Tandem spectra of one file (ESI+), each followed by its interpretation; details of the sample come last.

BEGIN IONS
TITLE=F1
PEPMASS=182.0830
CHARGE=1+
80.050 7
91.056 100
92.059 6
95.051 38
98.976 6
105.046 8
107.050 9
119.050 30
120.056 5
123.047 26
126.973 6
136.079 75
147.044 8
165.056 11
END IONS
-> [M+H]+, C9H11NO3, NC(Cc1ccc(O)cc1)C(=O)O, Tyrosine [level 2] The spectrum does not separate it from 3-Hydroxyphenylalanine (NC(Cc1cccc(O)c1)C(=O)O). tR 0.5 min.
Annotated peaks: m/z 91.056 C7H7+ (C2H5NO3 lost); m/z 95.051 C6H7O+ (C3H5NO2 lost); m/z 107.050 C7H7O+ (C2H5NO2 lost); m/z 119.050 C8H7O+ (CH5NO2 lost); m/z 123.047 C7H7O2+ (C2H5NO lost); m/z 165.056 C9H9O3+ (NH3 lost)

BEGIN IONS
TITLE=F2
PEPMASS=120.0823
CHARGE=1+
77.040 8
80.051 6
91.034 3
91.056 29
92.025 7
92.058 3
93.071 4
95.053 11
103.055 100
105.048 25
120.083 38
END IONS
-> Ion formula C8H10N+; adduct and structure open. tR 0.5 min.
Annotated peaks: m/z 77.040 C6H5+ (C2H5N lost); m/z 80.051 C5H6N+ (C3H4 lost); m/z 91.056 C7H7+ (CH3N lost); m/z 103.055 C8H7+ (NH3 lost); m/z 120.083 C8H10N+ precursor

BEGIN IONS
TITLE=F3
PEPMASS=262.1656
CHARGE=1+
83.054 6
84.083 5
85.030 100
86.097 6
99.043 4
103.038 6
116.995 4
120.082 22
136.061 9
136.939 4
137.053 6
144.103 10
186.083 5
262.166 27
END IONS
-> Level 3: CAR 5:0;O | C12H23NO5 | [M+H]+. tR 0.7 min.
Annotated peaks: m/z 85.030 C4H5O2+; m/z 86.097 C5H12N+; m/z 120.082 C8H10N+; m/z 136.061 C4H10NO4+; m/z 144.103 C7H14NO2+; m/z 262.166 C12H24NO5+ precursor

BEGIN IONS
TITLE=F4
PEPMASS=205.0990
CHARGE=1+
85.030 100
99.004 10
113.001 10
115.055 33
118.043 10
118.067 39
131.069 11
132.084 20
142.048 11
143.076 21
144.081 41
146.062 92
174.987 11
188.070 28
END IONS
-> C11H13N2O2+; most likely C11H12N2O2 as [M+H]+. No structure assigned. tR 0.7 min.
Possible structures for C11H12N2O2 [M+H]+ (probability): Tryptophan, NC(Cc1c[nH]c2ccccc12)C(=O)O 0.36; none of these 0.64
Annotated peaks: m/z 85.030 C4H5O2+; m/z 115.055 C9H7+ (C2H6N2O2 lost); m/z 118.067 C8H8N+ (C3H5NO2 lost); m/z 144.081 C10H10N+ (CH3NO2 lost); m/z 146.062 C9H8NO+ (C2H5NO lost)

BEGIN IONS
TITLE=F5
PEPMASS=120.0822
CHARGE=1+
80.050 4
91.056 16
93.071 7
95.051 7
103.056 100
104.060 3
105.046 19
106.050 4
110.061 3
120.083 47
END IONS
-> Ion formula C8H10N+; adduct and structure open. tR 0.9 min.
Annotated peaks: m/z 91.056 C7H7+ (CH3N lost); m/z 93.071 C7H9+ (HCN lost); m/z 103.056 C8H7+ (NH3 lost); m/z 120.083 C8H10N+ precursor

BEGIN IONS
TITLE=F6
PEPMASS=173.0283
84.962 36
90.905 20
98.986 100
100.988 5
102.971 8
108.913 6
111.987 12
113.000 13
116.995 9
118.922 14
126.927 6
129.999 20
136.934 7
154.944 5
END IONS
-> Not annotated. tR 1.2 min.

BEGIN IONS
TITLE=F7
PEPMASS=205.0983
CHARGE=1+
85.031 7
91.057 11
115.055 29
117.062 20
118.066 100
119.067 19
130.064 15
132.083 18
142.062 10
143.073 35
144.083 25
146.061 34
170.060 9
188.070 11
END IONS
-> Tryptophan, C11H12N2O2, [M+H]+, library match (level 2). SMILES NC(Cc1c[nH]c2ccccc12)C(=O)O. tR 1.3 min.
Annotated peaks: m/z 115.055 C9H7+ (C2H6N2O2 lost); m/z 118.066 C8H8N+ (*c1c[nH]c2ccccc12); m/z 132.083 C9H10N+ (*Cc1c[nH]c2ccccc12); m/z 144.083 C10H10N+ (CH3NO2 lost); m/z 146.061 C9H8NO+ (C2H5NO lost)

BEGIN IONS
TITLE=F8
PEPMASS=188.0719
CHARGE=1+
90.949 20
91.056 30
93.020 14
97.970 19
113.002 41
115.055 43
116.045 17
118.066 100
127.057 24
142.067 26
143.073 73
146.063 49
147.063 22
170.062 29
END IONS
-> Ion formula C11H10NO2+; adduct and structure open. tR 1.3 min.
Annotated peaks: m/z 91.056 C7H7+ (C4H3NO2 lost); m/z 115.055 C9H7+ (C2H3NO2 lost); m/z 118.066 C8H8N+ (C3H2O2 lost); m/z 127.057 C10H7+ (CH3NO2 lost); m/z 142.067 C10H8N+ (CH2O2 lost); m/z 146.063 C9H8NO+ (C2H2O lost); m/z 170.062 C11H8NO+ (H2O lost)

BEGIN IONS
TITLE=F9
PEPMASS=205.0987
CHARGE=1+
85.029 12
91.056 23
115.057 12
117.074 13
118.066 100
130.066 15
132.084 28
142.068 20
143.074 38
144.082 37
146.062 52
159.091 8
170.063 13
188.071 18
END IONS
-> Level 3: C11H12N2O2 | [M+H]+ | Tryptophan or isomer | c1(CC(N)C(=O)O)c[nH]c2ccccc12. tR 1.3 min.
Annotated peaks: m/z 91.056 C7H7+; m/z 115.057 C9H7+ (C2H6N2O2 lost); m/z 118.066 C8H8N+ (C3H5NO2 lost); m/z 130.066 C9H8N+ (C2H5NO2 lost); m/z 144.082 C10H10N+ (CH3NO2 lost); m/z 146.062 C9H8NO+ (C2H5NO lost); m/z 170.063 C11H8NO+ (H2O + NH3 lost); m/z 188.071 C11H10NO2+ (NH3 lost)

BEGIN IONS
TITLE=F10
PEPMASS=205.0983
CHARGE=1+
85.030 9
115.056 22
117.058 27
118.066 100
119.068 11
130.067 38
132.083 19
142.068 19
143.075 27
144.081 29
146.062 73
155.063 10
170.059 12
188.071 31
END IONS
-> Neutral formula C11H12N2O2 ([M+H]+); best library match Tryptophan, SMILES NC(Cc1c[nH]c2ccccc12)C(=O)O. tR 1.3 min.
Annotated peaks: m/z 115.056 C9H7+ (C2H6N2O2 lost); m/z 118.066 C8H8N+ (*c1c[nH]c2ccccc12); m/z 130.067 C9H8N+ indolylmethyl (quinolinium); m/z 132.083 C9H10N+ (*Cc1c[nH]c2ccccc12); m/z 142.068 C10H8N+ (CH5NO2 lost); m/z 144.081 C10H10N+ (CH3NO2 lost); m/z 146.062 C9H8NO+ (C2H5NO lost); m/z 188.071 C11H10NO2+ (NH3 lost)

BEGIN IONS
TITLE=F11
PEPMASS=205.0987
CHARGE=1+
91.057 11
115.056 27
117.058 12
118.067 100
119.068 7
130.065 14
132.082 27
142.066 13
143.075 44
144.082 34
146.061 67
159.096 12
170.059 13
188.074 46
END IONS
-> [M+H]+, C11H12N2O2, NC(Cc1c[nH]c2ccccc12)C(=O)O, Tryptophan [level 2]. tR 1.9 min.
Annotated peaks: m/z 115.056 C9H7+ (C2H6N2O2 lost); m/z 118.067 C8H8N+ (*c1c[nH]c2ccccc12); m/z 130.065 C9H8N+ indolylmethyl (quinolinium); m/z 132.082 C9H10N+ (*Cc1c[nH]c2ccccc12); m/z 142.066 C10H8N+ (CH5NO2 lost); m/z 144.082 C10H10N+ (CH3NO2 lost); m/z 146.061 C9H8NO+ (C2H5NO lost); m/z 188.074 C11H10NO2+ (NH3 lost)

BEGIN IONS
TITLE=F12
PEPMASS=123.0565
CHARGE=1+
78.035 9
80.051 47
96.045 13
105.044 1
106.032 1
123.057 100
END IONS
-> Best structure, with high confidence: Nicotinamide, NC(=O)c1cccnc1 (C6H6N2O, [M+H]+). tR 2.0 min.
Possible structures for C6H6N2O [M+H]+ (probability): Nicotinamide, NC(=O)c1cccnc1 0.91; none of these 0.09
Annotated peaks: m/z 78.035 C5H4N+ (CH3NO lost); m/z 80.051 C5H6N+ (HNCO lost); m/z 96.045 C5H6NO+ (HCN lost); m/z 123.057 C6H7N2O+ precursor

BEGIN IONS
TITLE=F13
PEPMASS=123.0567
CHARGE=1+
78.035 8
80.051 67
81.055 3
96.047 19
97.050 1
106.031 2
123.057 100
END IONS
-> Best structure, with high confidence: Nicotinamide, NC(=O)c1cccnc1 (C6H6N2O, [M+H]+). tR 2.1 min.
Possible structures for C6H6N2O [M+H]+ (probability): Nicotinamide, NC(=O)c1cccnc1 0.91; none of these 0.09
Annotated peaks: m/z 78.035 C5H4N+ (CH3NO lost); m/z 80.051 C5H6N+ (HNCO lost); m/z 96.047 C5H6NO+ (HCN lost); m/z 123.057 C6H7N2O+ precursor

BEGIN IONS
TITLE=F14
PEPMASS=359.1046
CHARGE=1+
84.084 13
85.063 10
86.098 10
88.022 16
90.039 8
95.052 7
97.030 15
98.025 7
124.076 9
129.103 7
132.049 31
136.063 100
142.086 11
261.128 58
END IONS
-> C11H24N2O7PS+; most likely C11H23N2O7PS as [M+H]+. No structure assigned. tR 2.2 min.
Possible structures for C11H23N2O7PS [M+H]+ (probability): Phosphopantetheine, CC(C)(COP(=O)(O)O)C(O)C(=O)NCCC(=O)NCCS 0.50; 4'-Phosphopantetheine, CC(C)(COO[PH](=O)O)C(O)C(=O)NCCC(=O)NCCS 0.08; none of these 0.42
Annotated peaks: m/z 86.098 C5H12N+; m/z 88.022 C3H6NS+; m/z 90.039 C3H8NS+; m/z 95.052 C6H7O+; m/z 97.030 C5H5O2+; m/z 98.025 C4H4NO2+; m/z 124.076 C7H10NO+; m/z 129.103 C6H13N2O+; m/z 132.049 C5H10NOS+; m/z 142.086 C7H12NO2+; m/z 261.128 C11H21N2O3S+ (H3PO4 lost)

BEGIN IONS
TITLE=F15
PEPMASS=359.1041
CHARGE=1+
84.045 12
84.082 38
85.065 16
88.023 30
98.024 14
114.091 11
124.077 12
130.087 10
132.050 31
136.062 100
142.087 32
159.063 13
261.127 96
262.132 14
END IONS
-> C11H24N2O7PS+; most likely C11H23N2O7PS as [M+H]+. No structure assigned. Class: Organic phosphoric acids and derivatives. tR 2.2 min.
Possible structures for C11H23N2O7PS [M+H]+ (probability): Phosphopantetheine, CC(C)(COP(=O)(O)O)C(O)C(=O)NCCC(=O)NCCS 0.50; 4'-Phosphopantetheine, CC(C)(COO[PH](=O)O)C(O)C(=O)NCCC(=O)NCCS 0.08; none of these 0.42
Annotated peaks: m/z 84.045 C4H6NO+; m/z 84.082 C5H10N+; m/z 85.065 C5H9O+; m/z 88.023 C3H6NS+; m/z 98.024 C4H4NO2+; m/z 124.077 C7H10NO+; m/z 130.087 C6H12NO2+; m/z 132.050 C5H10NOS+; m/z 136.062 C4H10NO4+; m/z 142.087 C7H12NO2+; m/z 261.127 C11H21N2O3S+ (H3PO4 lost)

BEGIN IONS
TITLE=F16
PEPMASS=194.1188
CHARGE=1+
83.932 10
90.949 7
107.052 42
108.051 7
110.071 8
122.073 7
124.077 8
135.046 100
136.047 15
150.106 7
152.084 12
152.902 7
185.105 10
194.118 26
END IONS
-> Ion formula C11H16NO2+; adduct and structure open. tR 2.2 min.
Possible structures (probability): (4-carboxyphenyl)methyl-trimethylazanium, C[N+](C)(C)Cc1ccc(C(=O)O)cc1 as [M]+ 0.14; 2-phenyl-2-(trimethylazaniumyl)acetate, C[N+](C)(C)C(C(=O)[O-])c1ccccc1 as [M+H]+ 0.03; C[N+](C)(C)CC(=O)c1ccc(O)cc1 as [M]+ (in silico) 0.03; none of these 0.80
Annotated peaks: m/z 107.052 C7H7O+ (C4H9NO lost); m/z 124.077 C7H10NO+ (C4H6O lost); m/z 135.046 C8H7O2+ (C3H9N lost); m/z 194.118 C11H16NO2+ precursor

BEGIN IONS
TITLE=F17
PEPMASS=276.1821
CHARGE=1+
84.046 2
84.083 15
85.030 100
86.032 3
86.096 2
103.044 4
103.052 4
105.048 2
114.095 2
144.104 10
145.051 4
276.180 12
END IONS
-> [M+H]+ of CAR 6:0;O, C13H25NO5 (rule-based lipid annotation). tR 2.2 min.
Annotated peaks: m/z 84.083 C5H10N+; m/z 85.030 C4H5O2+; m/z 144.104 C7H14NO2+

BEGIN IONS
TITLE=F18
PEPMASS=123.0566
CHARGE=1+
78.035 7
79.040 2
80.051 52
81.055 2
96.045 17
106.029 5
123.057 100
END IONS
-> Best structure, with high confidence: Nicotinamide, NC(=O)c1cccnc1 (C6H6N2O, [M+H]+). tR 2.3 min.
Possible structures for C6H6N2O [M+H]+ (probability): Nicotinamide, NC(=O)c1cccnc1 0.91; none of these 0.09
Annotated peaks: m/z 78.035 C5H4N+ (CH3NO lost); m/z 80.051 C5H6N+ (HNCO lost); m/z 96.045 C5H6NO+ (HCN lost); m/z 106.029 C6H4NO+ (NH3 lost); m/z 123.057 C6H7N2O+ precursor

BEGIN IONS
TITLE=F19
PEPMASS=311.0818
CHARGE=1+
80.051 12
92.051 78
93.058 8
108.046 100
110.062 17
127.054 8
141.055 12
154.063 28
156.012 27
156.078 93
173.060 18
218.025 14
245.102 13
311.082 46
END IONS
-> [M+H]+, C12H14N4O4S, COc1cc(NS(=O)(=O)c2ccc(N)cc2)nc(OC)n1, Sulfadimethoxine [level 2]. tR 2.7 min.
Annotated peaks: m/z 80.051 C5H6N+; m/z 92.051 C6H6N+ (*c1ccc(N)cc1); m/z 108.046 C6H6NO+; m/z 127.054 C10H7+; m/z 141.055 C7H9O3+; m/z 154.063 C6H8N3O2+ (*Nc1cc(OC)nc(OC)n1); m/z 156.012 C6H6NO2S+ (*S(=O)(=O)c1ccc(N)cc1); m/z 156.078 C6H10N3O2+ (*Nc1cc(OC)nc(OC)n1); m/z 218.025 C6H8N3O4S+ (*S(=O)(=O)Nc1cc(OC)nc(OC)n1); m/z 311.082 C12H15N4O4S+ precursor

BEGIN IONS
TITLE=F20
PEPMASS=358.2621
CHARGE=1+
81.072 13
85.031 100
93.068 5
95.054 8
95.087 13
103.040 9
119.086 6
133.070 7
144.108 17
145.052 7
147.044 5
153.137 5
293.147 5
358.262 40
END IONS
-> Ion formula C19H36NO5+; adduct and structure open. tR 2.7 min.
Annotated peaks: m/z 81.072 C6H9+; m/z 85.031 C4H5O2+; m/z 95.087 C7H11+; m/z 103.040 C4H7O3+; m/z 119.086 C9H11+; m/z 145.052 C6H9O4+; m/z 147.044 C9H7O2+; m/z 358.262 C19H36NO5+ precursor

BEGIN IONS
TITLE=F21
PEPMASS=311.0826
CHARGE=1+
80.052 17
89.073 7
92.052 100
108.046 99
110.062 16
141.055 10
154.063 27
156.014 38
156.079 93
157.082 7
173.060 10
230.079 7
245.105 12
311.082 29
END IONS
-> C12H14N4O4S, seen as [M+H]+. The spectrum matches Sulfadimethoxine, COc1cc(NS(=O)(=O)c2ccc(N)cc2)nc(OC)n1 (MSI level 2). tR 2.7 min.
Annotated peaks: m/z 92.052 C6H6N+ (*c1ccc(N)cc1); m/z 108.046 C6H6NO+; m/z 110.062 C6H8NO+; m/z 141.055 C7H9O3+; m/z 154.063 C6H8N3O2+ (*Nc1cc(OC)nc(OC)n1); m/z 156.014 C6H6NO2S+ (*S(=O)(=O)c1ccc(N)cc1); m/z 156.079 C6H10N3O2+ (*Nc1cc(OC)nc(OC)n1); m/z 245.105 C12H13N4O2+ (H2O2S lost); m/z 311.082 C12H15N4O4S+ precursor

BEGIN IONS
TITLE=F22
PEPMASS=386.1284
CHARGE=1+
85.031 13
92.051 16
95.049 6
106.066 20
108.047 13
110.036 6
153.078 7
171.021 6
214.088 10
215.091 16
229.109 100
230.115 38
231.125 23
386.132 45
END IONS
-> C18H20N5O3S+; most likely C18H19N5O3S as [M+H]+. No structure assigned. tR 3.0 min.
Possible structures for C18H19N5O3S [M+H]+ (probability): COc1cc(NS(=O)(=O)c2ccc(N)cc2)nc(N(C)c2ccccc2)n1 (in silico) 0.10; none of these 0.90
Annotated peaks: m/z 85.031 C4H5O2+; m/z 92.051 C6H6N+; m/z 95.049 C6H7O+; m/z 106.066 C7H8N+; m/z 110.036 C4H4N3O+; m/z 153.078 C6H9N4O+; m/z 214.088 C13H12NO2+; m/z 215.091 C14H15S+; m/z 229.109 C12H13N4O+; m/z 231.125 C12H15N4O+; m/z 386.132 C18H20N5O3S+ precursor

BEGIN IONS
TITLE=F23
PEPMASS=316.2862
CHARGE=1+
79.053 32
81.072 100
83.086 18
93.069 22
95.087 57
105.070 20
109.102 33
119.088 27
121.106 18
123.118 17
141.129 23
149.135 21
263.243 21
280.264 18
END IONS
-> Ion formula C18H38NO3+; adduct and structure open. tR 3.1 min.
Annotated peaks: m/z 81.072 C6H9+; m/z 83.086 C6H11+; m/z 93.069 C7H9+; m/z 95.087 C7H11+; m/z 105.070 C8H9+; m/z 109.102 C8H13+; m/z 119.088 C9H11+; m/z 123.118 C9H15+; m/z 141.129 C9H17O+; m/z 149.135 C11H17+; m/z 280.264 C18H34NO+ (2 H2O lost)

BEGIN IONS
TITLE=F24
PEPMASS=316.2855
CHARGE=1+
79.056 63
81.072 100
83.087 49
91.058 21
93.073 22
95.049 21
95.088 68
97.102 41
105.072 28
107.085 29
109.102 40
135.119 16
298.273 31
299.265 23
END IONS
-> Ion formula C18H38NO3+; adduct and structure open. tR 3.1 min.
Annotated peaks: m/z 79.056 C6H7+; m/z 81.072 C6H9+; m/z 83.087 C6H11+; m/z 95.049 C6H7O+; m/z 95.088 C7H11+; m/z 97.102 C7H13+; m/z 105.072 C8H9+; m/z 107.085 C8H11+; m/z 109.102 C8H13+; m/z 135.119 C10H15+

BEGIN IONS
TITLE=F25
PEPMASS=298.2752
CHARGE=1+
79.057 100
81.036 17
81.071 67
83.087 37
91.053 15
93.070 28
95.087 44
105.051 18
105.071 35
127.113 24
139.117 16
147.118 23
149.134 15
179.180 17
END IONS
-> Ion formula C18H36NO2+; adduct and structure open. tR 3.1 min.
Annotated peaks: m/z 79.057 C6H7+; m/z 81.036 C5H5O+; m/z 81.071 C6H9+; m/z 83.087 C6H11+; m/z 93.070 C7H9+; m/z 95.087 C7H11+; m/z 105.071 C8H9+; m/z 127.113 C8H15O+; m/z 147.118 C11H15+; m/z 149.134 C11H17+; m/z 179.180 C13H23+

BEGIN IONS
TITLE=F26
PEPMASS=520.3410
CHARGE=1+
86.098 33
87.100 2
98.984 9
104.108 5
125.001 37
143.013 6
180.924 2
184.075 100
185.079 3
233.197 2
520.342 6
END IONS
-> LPC 18:2, C26H50NO7P, [M+H]+; lysophosphatidylcholine by its class-specific fragments. tR 3.3 min.
Annotated peaks: m/z 86.098 C5H12N+; m/z 98.984 H4O4P+; m/z 104.108 C5H14NO+; m/z 125.001 C2H6O4P+; m/z 184.075 C5H15NO4P+; m/z 520.342 C26H51NO7P+ precursor

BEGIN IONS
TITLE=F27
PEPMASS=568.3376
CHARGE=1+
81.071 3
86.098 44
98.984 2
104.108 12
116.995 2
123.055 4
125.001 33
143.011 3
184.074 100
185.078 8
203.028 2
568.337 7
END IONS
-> [M+H]+ of LPC 22:6, C30H50NO7P (rule-based lipid annotation). tR 3.3 min.
Annotated peaks: m/z 86.098 C5H12N+; m/z 104.108 C5H14NO+; m/z 125.001 C2H6O4P+; m/z 184.074 C5H15NO4P+

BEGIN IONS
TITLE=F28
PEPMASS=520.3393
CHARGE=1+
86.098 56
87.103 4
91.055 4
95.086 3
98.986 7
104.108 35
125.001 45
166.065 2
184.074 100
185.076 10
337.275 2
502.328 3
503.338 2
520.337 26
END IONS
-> Lipid: LPC 18:2 (C26H50NO7P, [M+H]+). tR 3.3 min.
Annotated peaks: m/z 86.098 C5H12N+; m/z 98.986 H4O4P+; m/z 104.108 C5H14NO+; m/z 125.001 C2H6O4P+; m/z 184.074 C5H15NO4P+

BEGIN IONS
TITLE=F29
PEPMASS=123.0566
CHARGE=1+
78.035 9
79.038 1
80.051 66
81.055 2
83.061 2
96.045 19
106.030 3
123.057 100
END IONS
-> Best structure, with high confidence: Nicotinamide, NC(=O)c1cccnc1 (C6H6N2O, [M+H]+). tR 3.4 min.
Possible structures for C6H6N2O [M+H]+ (probability): Nicotinamide, NC(=O)c1cccnc1 0.90; none of these 0.10
Annotated peaks: m/z 78.035 C5H4N+ (CH3NO lost); m/z 80.051 C5H6N+ (HNCO lost); m/z 96.045 C5H6NO+ (HCN lost); m/z 106.030 C6H4NO+ (NH3 lost); m/z 123.057 C6H7N2O+ precursor

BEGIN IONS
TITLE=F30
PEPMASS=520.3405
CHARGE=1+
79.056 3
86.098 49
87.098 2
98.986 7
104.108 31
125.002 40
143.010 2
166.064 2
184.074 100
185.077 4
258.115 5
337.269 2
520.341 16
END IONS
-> Fragments are those of a lysophosphatidylcholine. Mass fits LPC 18:2, C26H50NO7P, as [M+H]+. tR 3.4 min.
Annotated peaks: m/z 86.098 C5H12N+; m/z 98.986 H4O4P+; m/z 104.108 C5H14NO+; m/z 125.002 C2H6O4P+; m/z 184.074 C5H15NO4P+; m/z 520.341 C26H51NO7P+ precursor

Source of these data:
Organism: Mus musculus
Mass spectrometer: maXis
Health: uninfected control
Material: heart tissue
Dataset: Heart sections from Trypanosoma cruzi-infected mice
